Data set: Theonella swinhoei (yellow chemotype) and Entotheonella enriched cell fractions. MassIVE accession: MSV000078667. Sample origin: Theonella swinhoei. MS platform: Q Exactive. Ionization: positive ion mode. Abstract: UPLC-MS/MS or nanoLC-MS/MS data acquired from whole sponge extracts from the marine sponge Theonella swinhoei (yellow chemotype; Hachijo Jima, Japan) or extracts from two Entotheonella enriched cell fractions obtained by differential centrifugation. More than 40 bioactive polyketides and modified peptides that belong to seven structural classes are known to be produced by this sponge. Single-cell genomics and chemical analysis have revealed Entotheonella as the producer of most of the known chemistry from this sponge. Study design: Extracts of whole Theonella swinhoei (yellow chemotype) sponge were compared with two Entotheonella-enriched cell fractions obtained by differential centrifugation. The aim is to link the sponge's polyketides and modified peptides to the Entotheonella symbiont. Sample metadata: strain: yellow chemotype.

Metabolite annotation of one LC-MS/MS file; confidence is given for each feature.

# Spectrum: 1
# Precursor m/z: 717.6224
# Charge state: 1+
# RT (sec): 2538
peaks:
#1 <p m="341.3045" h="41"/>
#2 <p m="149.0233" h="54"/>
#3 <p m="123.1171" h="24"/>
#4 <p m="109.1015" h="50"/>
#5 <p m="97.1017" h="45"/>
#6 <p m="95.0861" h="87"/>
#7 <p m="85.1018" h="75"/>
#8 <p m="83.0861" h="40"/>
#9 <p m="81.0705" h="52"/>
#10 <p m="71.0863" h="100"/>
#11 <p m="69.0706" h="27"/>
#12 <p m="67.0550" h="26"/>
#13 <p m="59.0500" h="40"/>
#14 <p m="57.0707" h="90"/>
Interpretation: Ion formula C42H85O8+; adduct and structure open. Another ion of the same compound would help confirm this.
Peaks: m/z 57.0707 C4H9+; m/z 59.0500 C3H7O+; m/z 67.0550 C5H7+; m/z 69.0706 C5H9+; m/z 71.0863 C5H11+; m/z 81.0705 C6H9+; m/z 83.0861 C6H11+; m/z 85.1018 C6H13+; m/z 95.0861 C7H11+; m/z 97.1017 C7H13+; m/z 109.1015 C8H13+; m/z 123.1171 C9H15+; m/z 341.3045 C21H41O3+

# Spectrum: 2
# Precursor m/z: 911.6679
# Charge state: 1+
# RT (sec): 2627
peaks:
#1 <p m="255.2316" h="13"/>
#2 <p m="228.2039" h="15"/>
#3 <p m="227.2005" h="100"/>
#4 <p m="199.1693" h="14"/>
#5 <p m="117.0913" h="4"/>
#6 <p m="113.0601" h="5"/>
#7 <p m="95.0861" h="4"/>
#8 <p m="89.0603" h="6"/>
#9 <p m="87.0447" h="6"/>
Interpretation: Ion formula C48H95O15+; adduct and structure open. Another ion of the same compound would help confirm this.
Peaks: m/z 87.0447 C4H7O2+; m/z 89.0603 C4H9O2+; m/z 95.0861 C7H11+; m/z 113.0601 C6H9O2+; m/z 117.0913 C6H13O2+; m/z 199.1693 C12H23O2+; m/z 227.2005 C14H27O2+; m/z 255.2316 C16H31O2+

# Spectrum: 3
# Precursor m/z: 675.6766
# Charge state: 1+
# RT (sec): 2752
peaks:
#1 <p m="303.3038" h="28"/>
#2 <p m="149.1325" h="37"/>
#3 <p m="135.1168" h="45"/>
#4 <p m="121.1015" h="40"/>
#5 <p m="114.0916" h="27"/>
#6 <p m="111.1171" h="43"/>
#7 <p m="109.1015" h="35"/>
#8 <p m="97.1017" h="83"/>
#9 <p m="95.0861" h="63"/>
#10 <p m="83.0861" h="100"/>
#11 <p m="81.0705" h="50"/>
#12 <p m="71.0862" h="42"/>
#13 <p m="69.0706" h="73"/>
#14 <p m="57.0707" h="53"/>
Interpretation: Ion formula C44H87N2O2+; adduct and structure open.
Peaks: m/z 57.0707 C4H9+; m/z 69.0706 C5H9+; m/z 71.0862 C5H11+; m/z 81.0705 C6H9+; m/z 83.0861 C6H11+; m/z 95.0861 C7H11+; m/z 97.1017 C7H13+; m/z 109.1015 C8H13+; m/z 111.1171 C8H15+; m/z 114.0916 C6H12NO+; m/z 121.1015 C9H13+; m/z 135.1168 C10H15+; m/z 149.1325 C11H17+

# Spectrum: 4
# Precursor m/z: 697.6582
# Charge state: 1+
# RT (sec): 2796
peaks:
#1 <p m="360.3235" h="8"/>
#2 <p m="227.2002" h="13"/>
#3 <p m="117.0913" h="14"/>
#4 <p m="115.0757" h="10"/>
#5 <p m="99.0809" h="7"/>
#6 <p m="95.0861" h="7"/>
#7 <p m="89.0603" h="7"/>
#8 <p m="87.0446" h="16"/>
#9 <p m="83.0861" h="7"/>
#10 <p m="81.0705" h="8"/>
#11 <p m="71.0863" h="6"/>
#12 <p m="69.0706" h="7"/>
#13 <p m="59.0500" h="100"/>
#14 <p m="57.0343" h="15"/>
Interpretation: Ion formula C44H86N2NaO2+; adduct and structure open. Another ion of the same compound would help confirm this.
Peaks: m/z 57.0343 C3H5O+; m/z 59.0500 C3H7O+; m/z 69.0706 C5H9+; m/z 71.0863 C5H11+; m/z 81.0705 C6H9+; m/z 83.0861 C6H11+; m/z 87.0446 C4H7O2+; m/z 95.0861 C7H11+; m/z 99.0809 C6H11O+; m/z 115.0757 C6H11O2+; m/z 117.0913 C6H13O2+; m/z 227.2002 C14H27O2+; m/z 360.3235 C22H43NNaO+

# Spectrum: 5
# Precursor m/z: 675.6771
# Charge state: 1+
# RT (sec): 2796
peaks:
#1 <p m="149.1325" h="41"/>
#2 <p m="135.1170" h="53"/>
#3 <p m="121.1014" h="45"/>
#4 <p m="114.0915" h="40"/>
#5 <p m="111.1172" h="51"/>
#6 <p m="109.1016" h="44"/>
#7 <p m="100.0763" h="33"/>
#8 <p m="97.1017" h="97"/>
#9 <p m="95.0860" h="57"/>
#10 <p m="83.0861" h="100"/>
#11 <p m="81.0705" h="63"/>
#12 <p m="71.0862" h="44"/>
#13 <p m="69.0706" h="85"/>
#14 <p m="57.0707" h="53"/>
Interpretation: Ion formula C44H87N2O2+; adduct and structure open.
Peaks: m/z 57.0707 C4H9+; m/z 69.0706 C5H9+; m/z 71.0862 C5H11+; m/z 81.0705 C6H9+; m/z 83.0861 C6H11+; m/z 95.0860 C7H11+; m/z 97.1017 C7H13+; m/z 100.0763 C5H10NO+; m/z 109.1016 C8H13+; m/z 111.1172 C8H15+; m/z 114.0915 C6H12NO+; m/z 121.1014 C9H13+; m/z 135.1170 C10H15+; m/z 149.1325 C11H17+

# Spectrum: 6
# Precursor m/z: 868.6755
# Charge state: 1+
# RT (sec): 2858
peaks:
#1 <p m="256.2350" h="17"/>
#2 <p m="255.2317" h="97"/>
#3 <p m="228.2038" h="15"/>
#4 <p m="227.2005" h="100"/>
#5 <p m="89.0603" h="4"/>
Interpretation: Ion C46H94NO13+, likely [M+NH4]+ of C46H90O13; structure open.
Peaks: m/z 227.2005 C14H27O2+; m/z 255.2317 C16H31O2+
Ranked candidates for C46H90O13 [M+NH4]+: 22% CCCCCCCCCCCCCC(=O)OCCOCCOCCOCCOCCOCCOCCOCCOCCOCCOC(=O)CCCCCCCCCCC (in silico); 78% not listed

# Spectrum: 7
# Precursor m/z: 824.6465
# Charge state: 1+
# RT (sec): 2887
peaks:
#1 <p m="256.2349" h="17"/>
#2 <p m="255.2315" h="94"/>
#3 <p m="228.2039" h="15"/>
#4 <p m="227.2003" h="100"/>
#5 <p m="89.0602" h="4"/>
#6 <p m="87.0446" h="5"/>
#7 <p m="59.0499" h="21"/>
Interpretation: Ion C44H90NO12+, likely [M+NH4]+ of C44H86O12; structure open.
Peaks: m/z 59.0499 C3H7O+; m/z 87.0446 C4H7O2+; m/z 227.2003 C14H27O2+; m/z 255.2315 C16H31O2+
Ranked candidates for C44H86O12 [M+NH4]+: 21% CCCCCCCCCCCCCC(=O)OCCOCCOCCOCCOCCOCCOCCOCCOCCOC(=O)CCCCCCCCCCC (in silico); 79% not listed

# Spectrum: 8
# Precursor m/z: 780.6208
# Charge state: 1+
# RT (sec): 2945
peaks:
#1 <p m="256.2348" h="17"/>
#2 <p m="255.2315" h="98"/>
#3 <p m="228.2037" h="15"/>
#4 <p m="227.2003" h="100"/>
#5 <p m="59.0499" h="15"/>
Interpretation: Ion C42H86NO11+, likely [M+NH4]+ of C42H82O11; structure open. Class: Glycerolipids.
Peaks: m/z 59.0499 C3H7O+; m/z 227.2003 C14H27O2+; m/z 255.2315 C16H31O2+
Ranked candidates for C42H82O11 [M+NH4]+: 21% CCCCCCCCCCCCCC(=O)OCCOCCOCCOCCOCCOCCOCCOCCOC(=O)CCCCCCCCCCC (in silico); 79% not listed

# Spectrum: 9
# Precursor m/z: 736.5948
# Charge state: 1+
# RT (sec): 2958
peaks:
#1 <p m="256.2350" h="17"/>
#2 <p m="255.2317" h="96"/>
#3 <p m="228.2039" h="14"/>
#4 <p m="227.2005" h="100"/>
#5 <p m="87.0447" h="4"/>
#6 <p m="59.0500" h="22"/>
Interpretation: Ion C40H82NO10+, likely [M+NH4]+ of C40H78O10; structure open.
Peaks: m/z 59.0500 C3H7O+; m/z 87.0447 C4H7O2+; m/z 227.2005 C14H27O2+; m/z 255.2317 C16H31O2+
Ranked candidates for C40H78O10 [M+NH4]+: 19% CCCCCCCCCCCCCC(=O)OCCOCCOCCOCCOCCOCCOCCOC(=O)CCCCCCCCCCC (in silico); 81% not listed

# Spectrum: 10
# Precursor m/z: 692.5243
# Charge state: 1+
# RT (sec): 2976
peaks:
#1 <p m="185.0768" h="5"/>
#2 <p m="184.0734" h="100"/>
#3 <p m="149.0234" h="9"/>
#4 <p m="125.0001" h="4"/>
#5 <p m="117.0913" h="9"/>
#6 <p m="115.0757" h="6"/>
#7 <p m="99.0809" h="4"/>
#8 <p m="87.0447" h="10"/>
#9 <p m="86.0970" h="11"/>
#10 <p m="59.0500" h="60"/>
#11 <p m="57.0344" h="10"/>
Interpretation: Fragments are those of a phosphatidylcholine. Mass fits PC 29:0, C37H74NO8P, as [M+H]+. Sum composition; the individual chains are not resolved.
Peaks: m/z 57.0344 C3H5O+; m/z 59.0500 C3H7O+; m/z 86.0970 C5H12N+; m/z 87.0447 C4H7O2+; m/z 99.0809 C6H11O+; m/z 115.0757 C6H11O2+; m/z 117.0913 C6H13O2+; m/z 125.0001 C2H6O4P+; m/z 184.0734 C5H15NO4P+

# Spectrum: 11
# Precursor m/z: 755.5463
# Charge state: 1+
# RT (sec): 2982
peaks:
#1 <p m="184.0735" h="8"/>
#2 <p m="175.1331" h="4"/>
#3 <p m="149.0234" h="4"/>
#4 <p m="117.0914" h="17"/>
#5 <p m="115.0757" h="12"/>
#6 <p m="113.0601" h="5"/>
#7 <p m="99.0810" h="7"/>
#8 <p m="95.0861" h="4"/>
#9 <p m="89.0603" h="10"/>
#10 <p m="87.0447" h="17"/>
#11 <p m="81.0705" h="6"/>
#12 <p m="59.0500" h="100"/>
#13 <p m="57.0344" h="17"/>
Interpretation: Ion formula C39H79O13+; adduct and structure open.
Peaks: m/z 57.0344 C3H5O+; m/z 59.0500 C3H7O+; m/z 81.0705 C6H9+; m/z 87.0447 C4H7O2+; m/z 89.0603 C4H9O2+; m/z 95.0861 C7H11+; m/z 99.0810 C6H11O+; m/z 113.0601 C6H9O2+; m/z 115.0757 C6H11O2+; m/z 117.0914 C6H13O2+; m/z 175.1331 C9H19O3+

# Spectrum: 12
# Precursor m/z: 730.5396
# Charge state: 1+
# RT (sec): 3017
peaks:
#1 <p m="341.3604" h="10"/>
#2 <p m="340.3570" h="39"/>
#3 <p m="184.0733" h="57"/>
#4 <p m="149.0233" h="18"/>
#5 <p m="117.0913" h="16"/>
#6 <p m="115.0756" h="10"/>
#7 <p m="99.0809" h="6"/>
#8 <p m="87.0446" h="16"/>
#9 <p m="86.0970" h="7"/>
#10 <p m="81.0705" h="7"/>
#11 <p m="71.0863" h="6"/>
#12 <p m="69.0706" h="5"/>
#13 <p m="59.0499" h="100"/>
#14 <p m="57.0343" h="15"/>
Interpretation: [M+H]+ of PC 32:2, C40H76NO8P (rule-based lipid annotation).
Peaks: m/z 57.0343 C3H5O+; m/z 59.0499 C3H7O+; m/z 69.0706 C5H9+; m/z 71.0863 C5H11+; m/z 81.0705 C6H9+; m/z 86.0970 C5H12N+; m/z 87.0446 C4H7O2+; m/z 99.0809 C6H11O+; m/z 115.0756 C6H11O2+; m/z 117.0913 C6H13O2+; m/z 184.0733 C5H15NO4P+; m/z 340.3570 C22H46NO+

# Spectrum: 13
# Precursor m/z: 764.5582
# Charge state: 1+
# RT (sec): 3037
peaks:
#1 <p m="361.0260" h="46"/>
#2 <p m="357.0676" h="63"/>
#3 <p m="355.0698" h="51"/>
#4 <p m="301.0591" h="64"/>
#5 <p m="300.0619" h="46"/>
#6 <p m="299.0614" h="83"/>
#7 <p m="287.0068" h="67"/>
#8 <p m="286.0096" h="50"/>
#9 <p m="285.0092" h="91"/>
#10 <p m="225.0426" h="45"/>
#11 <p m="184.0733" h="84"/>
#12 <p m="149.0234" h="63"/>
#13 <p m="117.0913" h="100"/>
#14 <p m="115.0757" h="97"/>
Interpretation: [M+H]+ of PC O-36:6, C44H78NO7P (rule-based lipid annotation). Only the total of carbons and double bonds is known.
Peaks: m/z 115.0757 C6H11O2+; m/z 117.0913 C6H13O2+; m/z 184.0733 C5H15NO4P+; m/z 286.0096 C10H9NO7P+; m/z 300.0619 C12H15NO6P+

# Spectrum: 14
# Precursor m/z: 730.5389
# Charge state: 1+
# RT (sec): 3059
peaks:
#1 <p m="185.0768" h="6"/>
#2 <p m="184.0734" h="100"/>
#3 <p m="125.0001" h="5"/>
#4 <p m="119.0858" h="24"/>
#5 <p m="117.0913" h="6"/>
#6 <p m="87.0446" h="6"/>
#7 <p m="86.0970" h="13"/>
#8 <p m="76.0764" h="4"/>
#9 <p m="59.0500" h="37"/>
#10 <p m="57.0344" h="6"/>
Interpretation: PC 32:2, C40H76NO8P, [M+H]+; phosphatidylcholine by its class-specific fragments.
Peaks: m/z 57.0344 C3H5O+; m/z 59.0500 C3H7O+; m/z 76.0764 C3H10NO+; m/z 86.0970 C5H12N+; m/z 87.0446 C4H7O2+; m/z 117.0913 C6H13O2+; m/z 119.0858 C9H11+; m/z 125.0001 C2H6O4P+; m/z 184.0734 C5H15NO4P+

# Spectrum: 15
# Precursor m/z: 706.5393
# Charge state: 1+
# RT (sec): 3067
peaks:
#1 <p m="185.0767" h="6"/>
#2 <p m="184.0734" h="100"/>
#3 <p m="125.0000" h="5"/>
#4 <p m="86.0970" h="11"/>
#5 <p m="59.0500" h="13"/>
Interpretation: [M+H]+ of PC 30:0, C38H76NO8P (rule-based lipid annotation).
Peaks: m/z 59.0500 C3H7O+; m/z 86.0970 C5H12N+; m/z 125.0000 C2H6O4P+; m/z 184.0734 C5H15NO4P+

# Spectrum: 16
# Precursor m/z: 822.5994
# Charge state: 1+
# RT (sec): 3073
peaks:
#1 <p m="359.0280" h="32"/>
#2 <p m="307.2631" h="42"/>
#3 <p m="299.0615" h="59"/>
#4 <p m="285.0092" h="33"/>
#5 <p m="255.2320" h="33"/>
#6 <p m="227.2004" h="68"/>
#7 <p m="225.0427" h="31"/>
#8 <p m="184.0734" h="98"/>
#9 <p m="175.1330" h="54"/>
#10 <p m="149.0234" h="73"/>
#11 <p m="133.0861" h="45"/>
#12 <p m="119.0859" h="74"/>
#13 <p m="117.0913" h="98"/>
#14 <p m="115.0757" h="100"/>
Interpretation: Ion formula C47H85NO8P+; adduct and structure open.
Peaks: m/z 115.0757 C6H11O2+; m/z 117.0913 C6H13O2+; m/z 119.0859 C9H11+; m/z 175.1330 C9H19O3+; m/z 184.0734 C5H15NO4P+; m/z 227.2004 C14H27O2+; m/z 255.2320 C16H31O2+; m/z 307.2631 C20H35O2+

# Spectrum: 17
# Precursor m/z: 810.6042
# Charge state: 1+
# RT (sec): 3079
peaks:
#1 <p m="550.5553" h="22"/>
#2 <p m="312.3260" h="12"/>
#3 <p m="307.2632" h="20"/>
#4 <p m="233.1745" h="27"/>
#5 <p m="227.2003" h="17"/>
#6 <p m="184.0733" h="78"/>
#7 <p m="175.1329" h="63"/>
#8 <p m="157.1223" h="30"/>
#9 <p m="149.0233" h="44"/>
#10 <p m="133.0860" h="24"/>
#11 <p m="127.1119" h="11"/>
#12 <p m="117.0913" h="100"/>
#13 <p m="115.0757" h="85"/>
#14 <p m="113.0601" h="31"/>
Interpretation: phosphatidylcholine; PC 38:4; C46H84NO8P; [M+H]+. Sum composition; the individual chains are not resolved.
Peaks: m/z 113.0601 C6H9O2+; m/z 115.0757 C6H11O2+; m/z 117.0913 C6H13O2+; m/z 127.1119 C8H15O+; m/z 157.1223 C9H17O2+; m/z 175.1329 C9H19O3+; m/z 184.0733 C5H15NO4P+; m/z 227.2003 C14H27O2+; m/z 233.1745 C12H25O4+; m/z 307.2632 C20H35O2+; m/z 312.3260 C20H42NO+

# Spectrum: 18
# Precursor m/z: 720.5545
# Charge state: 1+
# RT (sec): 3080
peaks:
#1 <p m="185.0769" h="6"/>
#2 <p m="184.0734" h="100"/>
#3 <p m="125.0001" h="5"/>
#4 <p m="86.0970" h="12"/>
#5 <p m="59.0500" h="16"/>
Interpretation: Level 3: PC 31:0 | C39H78NO8P | [M+H]+.
Peaks: m/z 59.0500 C3H7O+; m/z 86.0970 C5H12N+; m/z 125.0001 C2H6O4P+; m/z 184.0734 C5H15NO4P+

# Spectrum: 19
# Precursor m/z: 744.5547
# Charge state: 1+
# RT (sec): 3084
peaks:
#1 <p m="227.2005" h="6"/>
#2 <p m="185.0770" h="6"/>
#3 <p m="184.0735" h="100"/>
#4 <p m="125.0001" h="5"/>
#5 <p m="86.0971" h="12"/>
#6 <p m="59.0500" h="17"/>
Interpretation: Ion formula C41H79NO8P+; adduct and structure open.
Peaks: m/z 59.0500 C3H7O+; m/z 86.0971 C5H12N+; m/z 125.0001 C2H6O4P+; m/z 184.0735 C5H15NO4P+; m/z 227.2005 C14H27O2+

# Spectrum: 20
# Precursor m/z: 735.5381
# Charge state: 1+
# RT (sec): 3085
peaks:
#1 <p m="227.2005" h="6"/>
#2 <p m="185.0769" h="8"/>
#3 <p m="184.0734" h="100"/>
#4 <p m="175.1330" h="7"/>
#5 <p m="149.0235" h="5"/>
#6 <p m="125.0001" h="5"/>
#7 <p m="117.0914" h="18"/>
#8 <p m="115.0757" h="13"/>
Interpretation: Ion formula C42H76N2O6P+; adduct and structure open.
Peaks: m/z 115.0757 C6H11O2+; m/z 117.0914 C6H13O2+; m/z 175.1330 C9H19O3+; m/z 184.0734 C5H15NO4P+; m/z 227.2005 C14H27O2+

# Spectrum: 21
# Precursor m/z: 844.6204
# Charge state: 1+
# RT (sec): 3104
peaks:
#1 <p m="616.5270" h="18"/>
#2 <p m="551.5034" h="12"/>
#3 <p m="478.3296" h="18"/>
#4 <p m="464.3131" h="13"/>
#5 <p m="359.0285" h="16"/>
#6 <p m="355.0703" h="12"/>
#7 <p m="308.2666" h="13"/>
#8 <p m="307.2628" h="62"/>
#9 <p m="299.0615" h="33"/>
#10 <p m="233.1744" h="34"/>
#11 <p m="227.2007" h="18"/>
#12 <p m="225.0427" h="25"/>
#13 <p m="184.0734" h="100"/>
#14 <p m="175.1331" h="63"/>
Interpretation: [M+H]+ of PC O-42:8, C50H86NO7P (rule-based lipid annotation). Only the total of carbons and double bonds is known.
Peaks: m/z 175.1331 C9H19O3+; m/z 184.0734 C5H15NO4P+; m/z 227.2007 C14H27O2+; m/z 233.1744 C12H25O4+; m/z 307.2628 C20H35O2+

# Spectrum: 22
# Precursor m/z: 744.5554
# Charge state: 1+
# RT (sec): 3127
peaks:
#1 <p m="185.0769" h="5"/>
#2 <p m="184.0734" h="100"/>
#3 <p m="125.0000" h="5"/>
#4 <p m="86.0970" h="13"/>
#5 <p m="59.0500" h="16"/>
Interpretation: Ion formula C41H79NO8P+; adduct and structure open.
Peaks: m/z 59.0500 C3H7O+; m/z 86.0970 C5H12N+; m/z 125.0000 C2H6O4P+; m/z 184.0734 C5H15NO4P+

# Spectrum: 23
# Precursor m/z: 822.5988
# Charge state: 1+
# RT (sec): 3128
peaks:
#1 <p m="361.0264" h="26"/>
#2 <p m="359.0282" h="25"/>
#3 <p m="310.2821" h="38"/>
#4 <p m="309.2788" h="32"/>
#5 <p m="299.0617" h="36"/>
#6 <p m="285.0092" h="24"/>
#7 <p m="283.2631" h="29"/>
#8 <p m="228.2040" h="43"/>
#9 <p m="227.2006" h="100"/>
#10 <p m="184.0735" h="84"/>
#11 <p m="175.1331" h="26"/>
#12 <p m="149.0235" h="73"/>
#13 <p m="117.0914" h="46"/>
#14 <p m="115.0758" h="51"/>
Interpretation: The ion is best explained as C47H85NO8P+.
Peaks: m/z 115.0758 C6H11O2+; m/z 117.0914 C6H13O2+; m/z 175.1331 C9H19O3+; m/z 184.0735 C5H15NO4P+; m/z 227.2006 C14H27O2+; m/z 283.2631 C18H35O2+; m/z 309.2788 C20H37O2+

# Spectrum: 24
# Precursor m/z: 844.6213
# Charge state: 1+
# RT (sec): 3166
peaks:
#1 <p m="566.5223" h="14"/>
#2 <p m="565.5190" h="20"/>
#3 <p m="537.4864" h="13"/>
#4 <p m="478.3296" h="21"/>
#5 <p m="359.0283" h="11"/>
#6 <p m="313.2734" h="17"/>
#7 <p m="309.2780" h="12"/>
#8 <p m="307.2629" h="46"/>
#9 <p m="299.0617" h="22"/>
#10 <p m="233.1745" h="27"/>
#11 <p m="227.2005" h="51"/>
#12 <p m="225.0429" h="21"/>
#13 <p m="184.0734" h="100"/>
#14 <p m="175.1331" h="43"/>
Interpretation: ether phosphatidylcholine; PC O-42:8; C50H86NO7P; [M+H]+.
Peaks: m/z 175.1331 C9H19O3+; m/z 184.0734 C5H15NO4P+; m/z 227.2005 C14H27O2+; m/z 233.1745 C12H25O4+; m/z 307.2629 C20H35O2+; m/z 309.2780 C20H37O2+; m/z 313.2734 C19H37O3+

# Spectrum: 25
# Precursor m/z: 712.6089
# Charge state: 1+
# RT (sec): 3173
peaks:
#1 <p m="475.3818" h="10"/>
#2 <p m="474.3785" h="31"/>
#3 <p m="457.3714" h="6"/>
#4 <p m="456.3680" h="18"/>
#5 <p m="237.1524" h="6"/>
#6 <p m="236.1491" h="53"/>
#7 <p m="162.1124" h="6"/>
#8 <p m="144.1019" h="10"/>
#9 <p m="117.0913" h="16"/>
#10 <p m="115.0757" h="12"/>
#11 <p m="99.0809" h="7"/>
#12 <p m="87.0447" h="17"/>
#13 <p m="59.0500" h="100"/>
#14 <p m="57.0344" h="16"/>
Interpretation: Fragments are those of a DGTS or DGTA betaine lipid. Mass fits DGTS 32:0, C42H81NO7, as [M+H]+.
Peaks: m/z 57.0344 C3H5O+; m/z 59.0500 C3H7O+; m/z 87.0447 C4H7O2+; m/z 99.0809 C6H11O+; m/z 115.0757 C6H11O2+; m/z 117.0913 C6H13O2+; m/z 144.1019 C7H14NO2+; m/z 162.1124 C7H16NO3+; m/z 236.1491 C10H22NO5+; m/z 456.3680 C26H50NO5+; m/z 474.3785 C26H52NO6+

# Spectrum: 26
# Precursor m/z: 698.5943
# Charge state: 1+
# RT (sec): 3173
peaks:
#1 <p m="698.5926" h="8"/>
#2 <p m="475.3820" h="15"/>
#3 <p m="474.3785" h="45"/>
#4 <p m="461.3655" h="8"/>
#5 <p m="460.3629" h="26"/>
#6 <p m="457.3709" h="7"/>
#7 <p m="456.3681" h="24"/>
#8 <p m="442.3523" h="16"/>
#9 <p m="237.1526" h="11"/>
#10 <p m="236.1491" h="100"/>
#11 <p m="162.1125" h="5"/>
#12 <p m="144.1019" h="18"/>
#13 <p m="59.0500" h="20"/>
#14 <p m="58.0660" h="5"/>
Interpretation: DGTS 31:0, C41H79NO7, [M+H]+; DGTS or DGTA betaine lipid by its class-specific fragments. Only the total of carbons and double bonds is known.
Peaks: m/z 58.0660 C3H8N+; m/z 59.0500 C3H7O+; m/z 144.1019 C7H14NO2+; m/z 162.1125 C7H16NO3+; m/z 236.1491 C10H22NO5+; m/z 442.3523 C25H48NO5+; m/z 456.3681 C26H50NO5+; m/z 460.3629 C25H50NO6+; m/z 474.3785 C26H52NO6+; m/z 698.5926 C41H80NO7+ precursor

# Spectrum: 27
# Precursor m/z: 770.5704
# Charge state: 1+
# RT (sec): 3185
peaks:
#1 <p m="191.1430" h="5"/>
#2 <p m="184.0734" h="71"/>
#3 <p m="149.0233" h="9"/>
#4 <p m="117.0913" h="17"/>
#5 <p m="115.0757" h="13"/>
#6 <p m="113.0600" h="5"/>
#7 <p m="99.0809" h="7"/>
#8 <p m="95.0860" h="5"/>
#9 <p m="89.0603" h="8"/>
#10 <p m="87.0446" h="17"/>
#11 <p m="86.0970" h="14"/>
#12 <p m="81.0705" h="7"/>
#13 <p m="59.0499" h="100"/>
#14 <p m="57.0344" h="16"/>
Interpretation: Ion formula C43H81NO8P+; adduct and structure open. Class: Glycerophospholipids.
Peaks: m/z 57.0344 C3H5O+; m/z 59.0499 C3H7O+; m/z 81.0705 C6H9+; m/z 86.0970 C5H12N+; m/z 87.0446 C4H7O2+; m/z 95.0860 C7H11+; m/z 99.0809 C6H11O+; m/z 113.0600 C6H9O2+; m/z 115.0757 C6H11O2+; m/z 117.0913 C6H13O2+; m/z 184.0734 C5H15NO4P+; m/z 191.1430 C13H19O+

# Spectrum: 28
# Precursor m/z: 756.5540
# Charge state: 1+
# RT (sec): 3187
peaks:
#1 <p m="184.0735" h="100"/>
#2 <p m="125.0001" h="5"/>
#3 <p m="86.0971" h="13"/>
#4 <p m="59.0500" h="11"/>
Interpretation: [M+H]+ of PC 34:3, C42H78NO8P (rule-based lipid annotation).
Peaks: m/z 59.0500 C3H7O+; m/z 86.0971 C5H12N+; m/z 125.0001 C2H6O4P+; m/z 184.0735 C5H15NO4P+

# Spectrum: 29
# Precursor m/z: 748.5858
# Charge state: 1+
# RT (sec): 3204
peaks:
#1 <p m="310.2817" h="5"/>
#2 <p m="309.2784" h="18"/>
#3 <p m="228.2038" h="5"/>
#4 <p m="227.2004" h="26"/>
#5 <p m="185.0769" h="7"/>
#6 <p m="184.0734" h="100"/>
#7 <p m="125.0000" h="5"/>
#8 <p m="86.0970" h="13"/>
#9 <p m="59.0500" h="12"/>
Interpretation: phosphatidylcholine; PC 33:0; C41H82NO8P; [M+H]+.
Peaks: m/z 59.0500 C3H7O+; m/z 86.0970 C5H12N+; m/z 125.0000 C2H6O4P+; m/z 184.0734 C5H15NO4P+; m/z 227.2004 C14H27O2+; m/z 309.2784 C20H37O2+

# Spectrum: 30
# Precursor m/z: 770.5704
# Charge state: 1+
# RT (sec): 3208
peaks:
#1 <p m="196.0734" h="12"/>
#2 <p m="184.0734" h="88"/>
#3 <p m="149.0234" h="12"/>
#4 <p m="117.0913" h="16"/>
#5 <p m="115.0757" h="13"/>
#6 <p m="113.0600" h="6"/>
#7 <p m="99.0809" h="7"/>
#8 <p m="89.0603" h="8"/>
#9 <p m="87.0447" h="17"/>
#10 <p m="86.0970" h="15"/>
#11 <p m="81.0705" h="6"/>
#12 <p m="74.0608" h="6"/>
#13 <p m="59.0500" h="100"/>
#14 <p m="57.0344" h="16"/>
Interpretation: Ion formula C43H81NO8P+; adduct and structure open. Class: Glycerophospholipids.
Peaks: m/z 57.0344 C3H5O+; m/z 59.0500 C3H7O+; m/z 74.0608 C3H8NO+; m/z 81.0705 C6H9+; m/z 86.0970 C5H12N+; m/z 87.0447 C4H7O2+; m/z 99.0809 C6H11O+; m/z 113.0600 C6H9O2+; m/z 115.0757 C6H11O2+; m/z 117.0913 C6H13O2+; m/z 184.0734 C5H15NO4P+; m/z 196.0734 C6H15NO4P+

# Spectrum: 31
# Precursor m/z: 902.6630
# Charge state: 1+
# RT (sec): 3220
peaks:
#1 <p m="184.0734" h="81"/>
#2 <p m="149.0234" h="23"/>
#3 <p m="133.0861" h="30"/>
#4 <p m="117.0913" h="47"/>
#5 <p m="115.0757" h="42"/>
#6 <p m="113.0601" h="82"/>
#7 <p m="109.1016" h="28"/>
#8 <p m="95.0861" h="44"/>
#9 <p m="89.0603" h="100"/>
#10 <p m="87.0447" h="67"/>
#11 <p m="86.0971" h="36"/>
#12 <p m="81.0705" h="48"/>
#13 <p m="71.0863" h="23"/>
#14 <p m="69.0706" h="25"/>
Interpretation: Formula only (level 4): ion C53H93NO8P+; adduct uncertain.
Peaks: m/z 69.0706 C5H9+; m/z 71.0863 C5H11+; m/z 81.0705 C6H9+; m/z 86.0971 C5H12N+; m/z 87.0447 C4H7O2+; m/z 95.0861 C7H11+; m/z 109.1016 C8H13+; m/z 113.0601 C6H9O2+; m/z 115.0757 C6H11O2+; m/z 117.0913 C6H13O2+; m/z 184.0734 C5H15NO4P+

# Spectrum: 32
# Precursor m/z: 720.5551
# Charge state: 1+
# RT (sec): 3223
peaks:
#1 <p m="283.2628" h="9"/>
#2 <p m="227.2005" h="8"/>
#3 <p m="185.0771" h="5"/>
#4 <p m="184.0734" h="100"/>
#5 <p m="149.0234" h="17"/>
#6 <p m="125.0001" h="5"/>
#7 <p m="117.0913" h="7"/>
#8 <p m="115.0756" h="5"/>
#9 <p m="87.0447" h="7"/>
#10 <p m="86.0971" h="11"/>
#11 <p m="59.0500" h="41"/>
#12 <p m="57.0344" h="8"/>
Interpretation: Level 3: PC 31:0 | C39H78NO8P | [M+H]+.
Peaks: m/z 57.0344 C3H5O+; m/z 59.0500 C3H7O+; m/z 86.0971 C5H12N+; m/z 87.0447 C4H7O2+; m/z 115.0756 C6H11O2+; m/z 117.0913 C6H13O2+; m/z 125.0001 C2H6O4P+; m/z 184.0734 C5H15NO4P+; m/z 227.2005 C14H27O2+; m/z 283.2628 C18H35O2+

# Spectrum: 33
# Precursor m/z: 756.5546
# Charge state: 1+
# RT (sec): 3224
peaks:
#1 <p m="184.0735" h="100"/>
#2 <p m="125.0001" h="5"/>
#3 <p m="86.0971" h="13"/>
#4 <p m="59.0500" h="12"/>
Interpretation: PC 34:3, C42H78NO8P, [M+H]+; phosphatidylcholine by its class-specific fragments. Only the total of carbons and double bonds is known.
Peaks: m/z 59.0500 C3H7O+; m/z 86.0971 C5H12N+; m/z 125.0001 C2H6O4P+; m/z 184.0735 C5H15NO4P+
